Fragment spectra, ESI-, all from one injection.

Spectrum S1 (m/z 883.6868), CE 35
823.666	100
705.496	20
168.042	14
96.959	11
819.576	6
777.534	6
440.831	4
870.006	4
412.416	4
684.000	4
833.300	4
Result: Fragments are those of a sphingomyelin. Mass fits SM 44:3;O2, C49H95N2O6P, as [M+HCOO]-. Sum composition; the individual chains are not resolved. tR 9.1 min.
Assigned peaks: m/z 168.042 C4H11NO4P- | m/z 412.416 C26H54NO2- | m/z 823.666 C48H92N2O6P- (C2H4O2 lost)

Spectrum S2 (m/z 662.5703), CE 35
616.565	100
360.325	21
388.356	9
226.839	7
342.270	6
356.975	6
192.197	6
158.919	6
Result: The ion is C41H76NO5-. (p = 0.97). tR 8.7 min.
Assigned peaks: m/z 360.325 C24H42NO- | m/z 388.356 C26H46NO- | m/z 616.565 C40H74NO3- (CH2O2 lost)

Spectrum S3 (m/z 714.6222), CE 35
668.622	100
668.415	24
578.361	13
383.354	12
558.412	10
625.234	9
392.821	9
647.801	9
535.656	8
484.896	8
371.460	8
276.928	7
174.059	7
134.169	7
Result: Ion C42H84NO7-, likely [M+HCOO]- of C41H83NO5; structure open. (p = 0.93). tR 9.6 min.
Assigned peaks: m/z 668.622 C41H82NO5- (CH2O2 lost)

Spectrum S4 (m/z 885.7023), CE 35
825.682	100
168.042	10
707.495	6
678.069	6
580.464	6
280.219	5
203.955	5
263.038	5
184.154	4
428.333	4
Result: [M+HCOO]- of SM 44:2;O2, C49H97N2O6P (rule-based lipid annotation). tR 9.7 min.
Assigned peaks: m/z 168.042 C4H11NO4P- | m/z 825.682 C48H94N2O6P- (C2H4O2 lost)

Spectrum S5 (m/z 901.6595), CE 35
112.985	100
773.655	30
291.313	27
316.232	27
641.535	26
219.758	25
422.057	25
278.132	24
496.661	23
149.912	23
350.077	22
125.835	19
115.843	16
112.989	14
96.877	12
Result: The ion is C47H95N2NaO10P-. This ion alone may not settle the call. (p = 0.94). tR 9.3 min.
Assigned peaks: m/z 112.985 C2H2NaO4-

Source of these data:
Organism or sample type: Homo sapiens
Acquired on: Obitrap ID-X Tribrid
This injection: time: 2-10 days (fresh, pre-placement); method: HILIC, negative ESI, metabolomics; decomposition stage: Fresh; clinical group: deceased body donor; material: tibial bone
Title: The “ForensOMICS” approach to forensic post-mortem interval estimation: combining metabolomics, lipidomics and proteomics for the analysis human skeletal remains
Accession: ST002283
